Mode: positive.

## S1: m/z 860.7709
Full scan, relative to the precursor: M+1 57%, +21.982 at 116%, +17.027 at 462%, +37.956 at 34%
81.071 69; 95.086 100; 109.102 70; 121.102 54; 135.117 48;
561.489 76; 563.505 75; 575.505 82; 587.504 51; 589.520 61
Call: Lipid: TG 51:3 (C54H98O6, [M+NH4]+). Only the total of carbons and double bonds is known. Retention time: 1230 s. CE 27.5.
Peak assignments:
  81.071 C6H9+
  95.086 C7H11+
  109.102 C8H13+
  121.102 C9H13+
  135.117 C10H15+
  561.489 C36H65O4+
  563.505 C36H67O4+
  575.505 C37H67O4+
  587.504 C38H67O4+
  589.520 C38H69O4+

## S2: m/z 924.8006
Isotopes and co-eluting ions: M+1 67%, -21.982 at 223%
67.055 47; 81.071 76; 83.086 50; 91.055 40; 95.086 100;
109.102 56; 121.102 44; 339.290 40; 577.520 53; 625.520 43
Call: Ion formula probably C59H106NO6+. Retention time: 1245 s. CE 27.5.
Peak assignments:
  67.055 C5H7+
  81.071 C6H9+
  83.086 C6H11+
  91.055 C7H7+
  95.086 C7H11+
  109.102 C8H13+
  121.102 C9H13+
  339.290 C21H39O3+
  577.520 C37H69O4+
  625.520 C41H69O4+

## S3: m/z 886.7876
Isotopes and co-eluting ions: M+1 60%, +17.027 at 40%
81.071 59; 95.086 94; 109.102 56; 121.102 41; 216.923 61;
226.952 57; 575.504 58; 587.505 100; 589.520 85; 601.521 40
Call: [M+NH4]+ of TG 53:4, C56H100O6 (rule-based lipid annotation). Sum composition; the individual chains are not resolved. Retention time: 1216 s. CE 27.5.
Peak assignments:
  81.071 C6H9+
  95.086 C7H11+
  109.102 C8H13+
  121.102 C9H13+
  575.504 C37H67O4+
  587.505 C38H67O4+
  589.520 C38H69O4+
  601.521 C39H69O4+

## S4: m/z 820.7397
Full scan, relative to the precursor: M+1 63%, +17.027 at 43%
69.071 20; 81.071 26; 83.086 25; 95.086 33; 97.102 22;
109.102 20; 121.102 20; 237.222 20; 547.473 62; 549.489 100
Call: Lipid: TG 48:2 (C51H94O6, [M+NH4]+). Only the total of carbons and double bonds is known. Retention time: 1240 s. CE 27.5.
Peak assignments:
  69.071 C5H9+
  81.071 C6H9+
  83.086 C6H11+
  95.086 C7H11+
  97.102 C7H13+
  109.102 C8H13+
  121.102 C9H13+
  237.222 C16H29O+
  547.473 C35H63O4+
  549.489 C35H65O4+

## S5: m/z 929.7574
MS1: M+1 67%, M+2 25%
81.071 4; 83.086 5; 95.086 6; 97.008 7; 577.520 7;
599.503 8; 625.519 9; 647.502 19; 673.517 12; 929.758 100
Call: Ion formula probably C59H102NaO6+. Retention time: 1229 s. CE 27.5.
Peak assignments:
  81.071 C6H9+
  83.086 C6H11+
  95.086 C7H11+
  599.503 C37H68NaO4+
  647.502 C41H68NaO4+
  673.517 C43H70NaO4+
  929.758 C59H102NaO6+ precursor

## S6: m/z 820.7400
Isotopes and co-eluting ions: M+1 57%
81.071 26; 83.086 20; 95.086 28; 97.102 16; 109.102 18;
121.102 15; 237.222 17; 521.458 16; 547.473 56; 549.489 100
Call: Lipid: TG 48:2 (C51H94O6, [M+NH4]+). Sum composition; the individual chains are not resolved. Retention time: 1218 s. CE 27.5.
Peak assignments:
  81.071 C6H9+
  83.086 C6H11+
  95.086 C7H11+
  97.102 C7H13+
  109.102 C8H13+
  121.102 C9H13+
  237.222 C16H29O+
  521.458 C33H61O4+
  547.473 C35H63O4+
  549.489 C35H65O4+

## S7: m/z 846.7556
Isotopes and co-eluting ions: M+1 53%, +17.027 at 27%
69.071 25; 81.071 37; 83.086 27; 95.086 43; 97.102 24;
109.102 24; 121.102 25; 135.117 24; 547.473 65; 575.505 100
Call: [M+NH4]+ of TG 50:3, C53H96O6 (rule-based lipid annotation). Sum composition; the individual chains are not resolved. Retention time: 1231 s. CE 27.5.
Peak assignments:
  69.071 C5H9+
  81.071 C6H9+
  83.086 C6H11+
  95.086 C7H11+
  97.102 C7H13+
  109.102 C8H13+
  121.102 C9H13+
  135.117 C10H15+
  547.473 C35H63O4+
  575.505 C37H67O4+

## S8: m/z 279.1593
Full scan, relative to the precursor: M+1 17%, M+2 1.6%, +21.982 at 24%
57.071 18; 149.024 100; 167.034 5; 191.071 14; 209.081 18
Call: C16H23O4+; most likely C16H22O4 as [M+H]+. No structure assigned. Likely class: Benzene and substituted derivatives. Retention time: 1222 s. CE 27.5.
Structure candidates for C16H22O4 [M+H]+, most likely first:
  2-O-pentan-2-yl 1-O-propyl benzene-1,2-dicarboxylate, CCCOC(=O)c1ccccc1C(=O)OC(C)CCC: 0.06
  Dibutyl phthalate, CCCCOC(=O)c1ccccc1C(=O)OCCCC: 0.04
  Diisobutyl phthalate, CC(C)COC(=O)c1ccccc1C(=O)OCC(C)C: 0.03
  something else: 0.87
Peak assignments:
  57.071 C4H9+
  149.024 C8H5O3+
  167.034 C8H7O4+
  191.071 C11H11O3+ (C5H12O lost)
  209.081 C11H13O4+ (C5H10 lost)

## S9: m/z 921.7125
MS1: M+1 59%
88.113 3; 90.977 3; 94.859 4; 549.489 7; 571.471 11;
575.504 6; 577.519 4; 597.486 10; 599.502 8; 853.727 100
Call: Unknown. Retention time: 1235 s. CE 27.5.

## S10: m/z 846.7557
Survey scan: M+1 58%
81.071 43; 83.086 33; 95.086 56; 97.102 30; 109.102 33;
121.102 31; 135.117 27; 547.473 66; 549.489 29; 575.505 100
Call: Lipid: TG 50:3 (C53H96O6, [M+NH4]+). Sum composition; the individual chains are not resolved. Retention time: 1220 s. CE 27.5.
Peak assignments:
  81.071 C6H9+
  83.086 C6H11+
  95.086 C7H11+
  97.102 C7H13+
  109.102 C8H13+
  121.102 C9H13+
  135.117 C10H15+
  547.473 C35H63O4+
  549.489 C35H65O4+
  575.505 C37H67O4+

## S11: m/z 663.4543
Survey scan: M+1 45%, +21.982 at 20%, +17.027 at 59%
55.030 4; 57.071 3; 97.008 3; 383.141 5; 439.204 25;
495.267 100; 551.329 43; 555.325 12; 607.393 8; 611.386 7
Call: Tris(2,4-di-tert-butylphenyl)phosphate, C42H63O4P, [M+H]+, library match (level 2). SMILES CC(C)(C)c1ccc(OP(=O)(Oc2ccc(C(C)(C)C)cc2C(C)(C)C)Oc2ccc(C(C)(C)C)cc2C(C)(C)C)c(C(C)(C)C)c1 Stereochemistry is not determined. Class: Organic acids and derivatives / Organic phosphoric acids and derivatives. Retention time: 1221 s. CE 27.5.
Peak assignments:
  383.141 C22H24O4P+
  439.204 C26H32O4P+
  495.267 C30H40O4P+
  551.329 C34H48O4P+
  607.393 C38H56O4P+ (C4H8 lost)

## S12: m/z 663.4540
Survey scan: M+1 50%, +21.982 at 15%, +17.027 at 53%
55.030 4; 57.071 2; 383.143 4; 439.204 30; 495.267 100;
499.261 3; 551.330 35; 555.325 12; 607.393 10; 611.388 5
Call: C42H63O4P, seen as [M+H]+. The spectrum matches Tris(2,4-di-tert-butylphenyl)phosphate, CC(C)(C)c1ccc(OP(=O)(Oc2ccc(C(C)(C)C)cc2C(C)(C)C)Oc2ccc(C(C)(C)C)cc2C(C)(C)C)c(C(C)(C)C)c1 (MSI level 2). (Organic phosphoric acids and derivatives). Retention time: 1232 s. CE 27.5.
Peak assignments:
  439.204 C26H32O4P+
  495.267 C30H40O4P+
  551.330 C34H48O4P+
  607.393 C38H56O4P+ (C4H8 lost)

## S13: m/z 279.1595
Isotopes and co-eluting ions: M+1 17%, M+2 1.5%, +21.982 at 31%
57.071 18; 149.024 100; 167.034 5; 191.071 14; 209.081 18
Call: C16H23O4+; most likely C16H22O4 as [M+H]+. No structure assigned. Likely class: Benzene and substituted derivatives. Retention time: 1212 s. CE 27.5.
Structure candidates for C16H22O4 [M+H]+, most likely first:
  2-O-pentan-2-yl 1-O-propyl benzene-1,2-dicarboxylate, CCCOC(=O)c1ccccc1C(=O)OC(C)CCC: 0.06
  Dibutyl phthalate, CCCCOC(=O)c1ccccc1C(=O)OCCCC: 0.04
  Diisobutyl phthalate, CC(C)COC(=O)c1ccccc1C(=O)OCC(C)C: 0.03
  something else: 0.87
Peak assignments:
  57.071 C4H9+
  149.024 C8H5O3+
  167.034 C8H7O4+
  191.071 C11H11O3+ (C5H12O lost)
  209.081 C11H13O4+ (C5H10 lost)

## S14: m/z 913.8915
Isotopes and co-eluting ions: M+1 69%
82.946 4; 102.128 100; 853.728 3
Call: No annotation. Retention time: 1241 s. CE 27.5.

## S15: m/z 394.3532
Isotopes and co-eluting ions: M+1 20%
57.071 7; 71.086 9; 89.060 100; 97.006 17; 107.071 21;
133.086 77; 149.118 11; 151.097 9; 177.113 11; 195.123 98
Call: C21H48NO5+; most likely C21H44O5 as [M+NH4]+. No structure assigned. Likely class: Organooxygen compounds. Retention time: 1222 s. CE 27.5.
Structure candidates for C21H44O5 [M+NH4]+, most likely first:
  2-[2-[2-(2-tridecoxyethoxy)ethoxy]ethoxy]ethanol, CCCCCCCCCCCCCOCCOCCOCCOCCO: 0.13
  2-[2-[2-(2-tridecan-7-yloxyethoxy)ethoxy]ethoxy]ethanol, CCCCCCC(CCCCCC)OCCOCCOCCOCCO: 0.06
  CCCCCCCCCCCC(C)OCCOCCOCCOCCO (in silico): 0.04
  something else: 0.77
Peak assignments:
  57.071 C4H9+
  71.086 C5H11+
  107.071 C4H11O3+
  149.118 C7H17O3+
  151.097 C6H15O4+
  195.123 C8H19O5+

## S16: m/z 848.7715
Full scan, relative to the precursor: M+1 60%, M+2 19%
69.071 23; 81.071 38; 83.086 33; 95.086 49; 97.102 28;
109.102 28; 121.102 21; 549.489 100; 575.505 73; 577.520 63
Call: [M+NH4]+ of TG 50:2, C53H98O6 (rule-based lipid annotation). Only the total of carbons and double bonds is known. Retention time: 1230 s. CE 27.5.
Peak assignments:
  69.071 C5H9+
  81.071 C6H9+
  83.086 C6H11+
  95.086 C7H11+
  97.102 C7H13+
  109.102 C8H13+
  121.102 C9H13+
  549.489 C35H65O4+
  575.505 C37H67O4+
  577.520 C37H69O4+

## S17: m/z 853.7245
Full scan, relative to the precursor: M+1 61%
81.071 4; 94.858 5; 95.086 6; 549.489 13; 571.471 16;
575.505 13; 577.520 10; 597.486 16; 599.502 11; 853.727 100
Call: C53H98NaO6+; most likely C53H98O6 as [M+Na]+. No structure assigned. Likely class: Glycerolipids. Retention time: 1244 s. CE 27.5.
Peak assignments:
  81.071 C6H9+
  95.086 C7H11+
  549.489 C35H65O4+
  571.471 C35H64NaO4+
  597.486 C37H66NaO4+
  599.502 C37H68NaO4+
  853.727 C53H98NaO6+ precursor

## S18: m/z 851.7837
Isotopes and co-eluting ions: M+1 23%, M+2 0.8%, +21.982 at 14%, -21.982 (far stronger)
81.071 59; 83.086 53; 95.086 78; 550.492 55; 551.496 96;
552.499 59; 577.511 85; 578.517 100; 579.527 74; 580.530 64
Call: Composition C52H103N2O6+; not identified further. Another ion of the same compound would help confirm this. Retention time: 1250 s. CE 27.5.
Peak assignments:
  81.071 C6H9+
  83.086 C6H11+
  95.086 C7H11+
  552.499 C34H66NO4+
  578.517 C36H68NO4+

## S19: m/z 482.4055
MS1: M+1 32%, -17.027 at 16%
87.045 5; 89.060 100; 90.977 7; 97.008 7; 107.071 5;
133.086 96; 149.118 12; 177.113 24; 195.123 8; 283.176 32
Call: C25H56NO7+; most likely C25H52O7 as [M+NH4]+. No structure assigned. Likely class: Organooxygen compounds. Retention time: 1226 s. CE 27.5.
Structure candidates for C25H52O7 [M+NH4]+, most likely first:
  CCCCCCCCCCCCCOCCOCCOCCOCCOCCOCCO: 0.27
  CCCCCCCCCCCC(C)OCCOCCOCCOCCOCCOCCO (in silico): 0.08
  something else: 0.65
Peak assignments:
  87.045 C4H7O2+
  107.071 C4H11O3+
  149.118 C7H17O3+
  195.123 C8H19O5+
  283.176 C12H27O7+

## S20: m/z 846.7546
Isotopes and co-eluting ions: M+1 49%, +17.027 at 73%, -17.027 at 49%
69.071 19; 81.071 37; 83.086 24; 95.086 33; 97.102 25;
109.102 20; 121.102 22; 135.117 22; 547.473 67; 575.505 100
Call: [M+NH4]+ of TG 50:3, C53H96O6 (rule-based lipid annotation). Retention time: 1242 s. CE 27.5.
Peak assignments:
  69.071 C5H9+
  81.071 C6H9+
  83.086 C6H11+
  95.086 C7H11+
  97.102 C7H13+
  109.102 C8H13+
  121.102 C9H13+
  135.117 C10H15+
  547.473 C35H63O4+
  575.505 C37H67O4+

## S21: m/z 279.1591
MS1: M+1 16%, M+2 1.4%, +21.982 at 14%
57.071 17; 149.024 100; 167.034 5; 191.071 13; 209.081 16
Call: C16H23O4+; most likely C16H22O4 as [M+H]+. No structure assigned. Likely class: Benzene and substituted derivatives. Retention time: 1233 s. CE 27.5.
Structure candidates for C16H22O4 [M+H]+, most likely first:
  2-O-pentan-2-yl 1-O-propyl benzene-1,2-dicarboxylate, CCCOC(=O)c1ccccc1C(=O)OC(C)CCC: 0.06
  Dibutyl phthalate, CCCCOC(=O)c1ccccc1C(=O)OCCCC: 0.04
  Diisobutyl phthalate, CC(C)COC(=O)c1ccccc1C(=O)OCC(C)C: 0.03
  something else: 0.87
Peak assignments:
  57.071 C4H9+
  149.024 C8H5O3+
  167.034 C8H7O4+
  191.071 C11H11O3+ (C5H12O lost)
  209.081 C11H13O4+ (C5H10 lost)

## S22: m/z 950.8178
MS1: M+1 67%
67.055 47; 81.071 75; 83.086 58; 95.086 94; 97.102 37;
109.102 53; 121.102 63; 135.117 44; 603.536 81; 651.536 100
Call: triacylglycerol; TG 58:7; C61H104O6; [M+NH4]+. Sum composition; the individual chains are not resolved. Retention time: 1219 s. CE 27.5.
Peak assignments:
  67.055 C5H7+
  81.071 C6H9+
  83.086 C6H11+
  95.086 C7H11+
  97.102 C7H13+
  109.102 C8H13+
  121.102 C9H13+
  135.117 C10H15+
  603.536 C39H71O4+
  651.536 C43H71O4+

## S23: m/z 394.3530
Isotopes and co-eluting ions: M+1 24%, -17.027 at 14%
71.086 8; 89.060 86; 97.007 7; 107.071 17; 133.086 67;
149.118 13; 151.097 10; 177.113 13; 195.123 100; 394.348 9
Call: C21H48NO5+; most likely C21H44O5 as [M+NH4]+. No structure assigned. Likely class: Organooxygen compounds. Retention time: 1237 s. CE 27.5.
Structure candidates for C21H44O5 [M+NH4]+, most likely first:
  2-[2-[2-(2-tridecoxyethoxy)ethoxy]ethoxy]ethanol, CCCCCCCCCCCCCOCCOCCOCCOCCO: 0.13
  2-[2-[2-(2-tridecan-7-yloxyethoxy)ethoxy]ethoxy]ethanol, CCCCCCC(CCCCCC)OCCOCCOCCOCCO: 0.06
  CCCCCCCCCCCC(C)OCCOCCOCCOCCO (in silico): 0.04
  something else: 0.77
Peak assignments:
  71.086 C5H11+
  107.071 C4H11O3+
  149.118 C7H17O3+
  151.097 C6H15O4+
  195.123 C8H19O5+

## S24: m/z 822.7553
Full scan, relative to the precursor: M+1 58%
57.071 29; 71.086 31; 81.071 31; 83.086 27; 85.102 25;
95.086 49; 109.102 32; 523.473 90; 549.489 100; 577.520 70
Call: [M+NH4]+ of TG 48:1, C51H96O6 (rule-based lipid annotation). Retention time: 1239 s. CE 27.5.
Peak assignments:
  57.071 C4H9+
  71.086 C5H11+
  81.071 C6H9+
  83.086 C6H11+
  85.102 C6H13+
  95.086 C7H11+
  109.102 C8H13+
  523.473 C33H63O4+
  549.489 C35H65O4+
  577.520 C37H69O4+

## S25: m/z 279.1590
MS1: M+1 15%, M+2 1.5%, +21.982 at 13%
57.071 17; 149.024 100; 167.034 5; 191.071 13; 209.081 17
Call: C16H23O4+; most likely C16H22O4 as [M+H]+. No structure assigned. Likely class: Benzene and substituted derivatives. Retention time: 1244 s. CE 27.5.
Structure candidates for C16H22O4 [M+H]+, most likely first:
  2-O-pentan-2-yl 1-O-propyl benzene-1,2-dicarboxylate, CCCOC(=O)c1ccccc1C(=O)OC(C)CCC: 0.06
  Dibutyl phthalate, CCCCOC(=O)c1ccccc1C(=O)OCCCC: 0.04
  Diisobutyl phthalate, CC(C)COC(=O)c1ccccc1C(=O)OCC(C)C: 0.03
  something else: 0.87
Peak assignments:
  57.071 C4H9+
  149.024 C8H5O3+
  167.034 C8H7O4+
  191.071 C11H11O3+ (C5H12O lost)
  209.081 C11H13O4+ (C5H10 lost)

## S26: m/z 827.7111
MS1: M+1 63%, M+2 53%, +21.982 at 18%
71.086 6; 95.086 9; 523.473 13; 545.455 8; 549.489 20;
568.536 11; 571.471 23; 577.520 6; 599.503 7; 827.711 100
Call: C51H96NaO6+; most likely C51H96O6 as [M+Na]+. No structure assigned. Likely class: Glycerolipids. Retention time: 1242 s. CE 27.5.
Peak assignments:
  71.086 C5H11+
  95.086 C7H11+
  523.473 C33H63O4+
  545.455 C33H62NaO4+
  549.489 C35H65O4+
  571.471 C35H64NaO4+
  577.520 C37H69O4+
  599.503 C37H68NaO4+
  827.711 C51H96NaO6+ precursor

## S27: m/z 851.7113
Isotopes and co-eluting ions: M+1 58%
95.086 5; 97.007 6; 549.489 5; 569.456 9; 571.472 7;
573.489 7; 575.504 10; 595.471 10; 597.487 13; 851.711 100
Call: C53H96NaO6+; most likely C53H96O6 as [M+Na]+. No structure assigned. Likely class: Glycerolipids. Retention time: 1213 s. CE 27.5.
Peak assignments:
  95.086 C7H11+
  569.456 C35H62NaO4+
  571.472 C35H64NaO4+
  573.489 C37H65O4+
  595.471 C37H64NaO4+
  597.487 C37H66NaO4+
  851.711 C53H96NaO6+ precursor

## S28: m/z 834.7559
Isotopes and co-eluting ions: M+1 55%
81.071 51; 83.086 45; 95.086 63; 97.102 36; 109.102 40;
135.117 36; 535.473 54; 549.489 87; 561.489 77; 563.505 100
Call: Lipid: TG 49:2 (C52H96O6, [M+NH4]+). Retention time: 1212 s. CE 27.5.
Peak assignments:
  81.071 C6H9+
  83.086 C6H11+
  95.086 C7H11+
  97.102 C7H13+
  109.102 C8H13+
  135.117 C10H15+
  535.473 C34H63O4+
  549.489 C35H65O4+
  561.489 C36H65O4+
  563.505 C36H67O4+

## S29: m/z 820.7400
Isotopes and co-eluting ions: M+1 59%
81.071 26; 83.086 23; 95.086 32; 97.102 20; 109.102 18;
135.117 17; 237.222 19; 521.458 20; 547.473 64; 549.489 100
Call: triacylglycerol; TG 48:2; C51H94O6; [M+NH4]+. Retention time: 1229 s. CE 27.5.
Peak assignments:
  81.071 C6H9+
  83.086 C6H11+
  95.086 C7H11+
  97.102 C7H13+
  109.102 C8H13+
  135.117 C10H15+
  237.222 C16H29O+
  521.458 C33H61O4+
  547.473 C35H63O4+
  549.489 C35H65O4+

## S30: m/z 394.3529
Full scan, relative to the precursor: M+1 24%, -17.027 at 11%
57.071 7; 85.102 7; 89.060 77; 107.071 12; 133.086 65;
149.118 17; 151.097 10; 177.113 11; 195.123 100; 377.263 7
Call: C21H48NO5+; most likely C21H44O5 as [M+NH4]+. No structure assigned. Likely class: Organooxygen compounds. Retention time: 1248 s. CE 27.5.
Structure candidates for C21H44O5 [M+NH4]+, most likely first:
  2-[2-[2-(2-tridecoxyethoxy)ethoxy]ethoxy]ethanol, CCCCCCCCCCCCCOCCOCCOCCOCCO: 0.13
  2-[2-[2-(2-tridecan-7-yloxyethoxy)ethoxy]ethoxy]ethanol, CCCCCCC(CCCCCC)OCCOCCOCCOCCO: 0.06
  CCCCCCCCCCCC(C)OCCOCCOCCOCCO (in silico): 0.04
  something else: 0.77
Peak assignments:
  57.071 C4H9+
  85.102 C6H13+
  107.071 C4H11O3+
  149.118 C7H17O3+
  151.097 C6H15O4+
  195.123 C8H19O5+

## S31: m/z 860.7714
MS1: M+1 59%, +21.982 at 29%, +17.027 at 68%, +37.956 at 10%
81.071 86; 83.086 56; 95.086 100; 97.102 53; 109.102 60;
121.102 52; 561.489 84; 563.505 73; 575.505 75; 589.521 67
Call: Lipid: TG 51:3 (C54H98O6, [M+NH4]+). Only the total of carbons and double bonds is known. Retention time: 1219 s. CE 27.5.
Peak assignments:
  81.071 C6H9+
  83.086 C6H11+
  95.086 C7H11+
  97.102 C7H13+
  109.102 C8H13+
  121.102 C9H13+
  561.489 C36H65O4+
  563.505 C36H67O4+
  575.505 C37H67O4+
  589.521 C38H69O4+

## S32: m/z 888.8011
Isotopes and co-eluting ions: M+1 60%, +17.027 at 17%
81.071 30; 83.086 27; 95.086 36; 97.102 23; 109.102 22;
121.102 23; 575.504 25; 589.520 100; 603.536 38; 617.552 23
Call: Level 3: TG 53:3 | C56H102O6 | [M+NH4]+. Only the total of carbons and double bonds is known. Retention time: 1247 s. CE 27.5.
Peak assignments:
  81.071 C6H9+
  83.086 C6H11+
  95.086 C7H11+
  97.102 C7H13+
  109.102 C8H13+
  121.102 C9H13+
  575.504 C37H67O4+
  589.520 C38H69O4+
  603.536 C39H71O4+
  617.552 C40H73O4+

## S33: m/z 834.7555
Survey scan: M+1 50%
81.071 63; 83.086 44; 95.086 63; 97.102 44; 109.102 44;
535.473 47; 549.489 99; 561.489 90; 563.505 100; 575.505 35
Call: [M+NH4]+ of TG 49:2, C52H96O6 (rule-based lipid annotation). Only the total of carbons and double bonds is known. Retention time: 1223 s. CE 27.5.
Peak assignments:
  81.071 C6H9+
  83.086 C6H11+
  95.086 C7H11+
  97.102 C7H13+
  109.102 C8H13+
  535.473 C34H63O4+
  549.489 C35H65O4+
  561.489 C36H65O4+
  563.505 C36H67O4+
  575.505 C37H67O4+

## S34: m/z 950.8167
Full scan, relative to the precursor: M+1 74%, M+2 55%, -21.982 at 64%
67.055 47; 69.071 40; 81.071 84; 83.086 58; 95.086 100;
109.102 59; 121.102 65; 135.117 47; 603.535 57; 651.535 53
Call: Composition C61H108NO6+; not identified further. Likely class: Glycerolipids. Retention time: 1232 s. CE 27.5.
Peak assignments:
  67.055 C5H7+
  69.071 C5H9+
  81.071 C6H9+
  83.086 C6H11+
  95.086 C7H11+
  109.102 C8H13+
  121.102 C9H13+
  135.117 C10H15+
  603.535 C39H71O4+
  651.535 C43H71O4+

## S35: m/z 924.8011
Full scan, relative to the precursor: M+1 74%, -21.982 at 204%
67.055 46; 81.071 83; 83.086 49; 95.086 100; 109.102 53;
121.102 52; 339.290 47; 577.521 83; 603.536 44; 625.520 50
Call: Ion formula probably C59H106NO6+. Retention time: 1234 s. CE 27.5.
Peak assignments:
  67.055 C5H7+
  81.071 C6H9+
  83.086 C6H11+
  95.086 C7H11+
  109.102 C8H13+
  121.102 C9H13+
  339.290 C21H39O3+
  577.521 C37H69O4+
  603.536 C39H71O4+
  625.520 C41H69O4+

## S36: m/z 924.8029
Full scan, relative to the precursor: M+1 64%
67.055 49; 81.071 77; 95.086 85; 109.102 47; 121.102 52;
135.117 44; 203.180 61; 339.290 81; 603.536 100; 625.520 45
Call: triacylglycerol; TG 56:6; C59H102O6; [M+NH4]+. Sum composition; the individual chains are not resolved. Retention time: 1212 s. CE 27.5.
Peak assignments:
  67.055 C5H7+
  81.071 C6H9+
  95.086 C7H11+
  109.102 C8H13+
  121.102 C9H13+
  135.117 C10H15+
  203.180 C15H23+
  339.290 C21H39O3+
  603.536 C39H71O4+
  625.520 C41H69O4+

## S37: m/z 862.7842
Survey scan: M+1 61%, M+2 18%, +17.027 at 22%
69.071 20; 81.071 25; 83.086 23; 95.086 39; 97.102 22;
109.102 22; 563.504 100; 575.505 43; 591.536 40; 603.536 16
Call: Level 3: TG 51:2 | C54H100O6 | [M+NH4]+. Retention time: 1240 s. CE 27.5.
Peak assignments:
  69.071 C5H9+
  81.071 C6H9+
  83.086 C6H11+
  95.086 C7H11+
  97.102 C7H13+
  109.102 C8H13+
  563.504 C36H67O4+
  575.505 C37H67O4+
  591.536 C38H71O4+
  603.536 C39H71O4+

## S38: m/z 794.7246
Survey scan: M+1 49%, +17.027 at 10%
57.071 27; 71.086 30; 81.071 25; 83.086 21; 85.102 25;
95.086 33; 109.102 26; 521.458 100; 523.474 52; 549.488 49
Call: [M+NH4]+ of TG 46:1, C49H92O6 (rule-based lipid annotation). Sum composition; the individual chains are not resolved. Retention time: 1216 s. CE 27.5.
Peak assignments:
  57.071 C4H9+
  71.086 C5H11+
  81.071 C6H9+
  83.086 C6H11+
  85.102 C6H13+
  95.086 C7H11+
  109.102 C8H13+
  521.458 C33H61O4+
  523.474 C33H63O4+
  549.488 C35H65O4+

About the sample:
Organism or sample type: Homo sapiens
MS platform: Thermo Q Exactive Orbitrap
Run details: material: Adipocyte spheroids; strain: TERT-hWA; method: hexane phase; reversed phase C18; positive mode; treatment: adipogenic differentiation cocktail; time: day 6; extract: hexane phase
Study: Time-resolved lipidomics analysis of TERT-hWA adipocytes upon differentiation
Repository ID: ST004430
